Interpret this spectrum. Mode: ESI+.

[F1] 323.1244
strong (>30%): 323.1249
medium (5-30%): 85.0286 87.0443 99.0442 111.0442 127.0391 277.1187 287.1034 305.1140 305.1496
The ion is C15H19N2O6+. (p = 0.98). RT 1.1 min.
Assigned peaks: 85.0286: C4H5O2+ | 87.0443: C4H7O2+ | 99.0442: C5H7O2+ | 111.0442: C6H7O2+ | 127.0391: C6H7O3+ | 277.1187: C14H17N2O4+ | 287.1034: C15H15N2O4+ | 305.1140: C15H17N2O5+ | 323.1249: C15H19N2O6+ (precursor)

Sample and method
Source given for the study: environmental samples
Acquired on: Q Exactive
Study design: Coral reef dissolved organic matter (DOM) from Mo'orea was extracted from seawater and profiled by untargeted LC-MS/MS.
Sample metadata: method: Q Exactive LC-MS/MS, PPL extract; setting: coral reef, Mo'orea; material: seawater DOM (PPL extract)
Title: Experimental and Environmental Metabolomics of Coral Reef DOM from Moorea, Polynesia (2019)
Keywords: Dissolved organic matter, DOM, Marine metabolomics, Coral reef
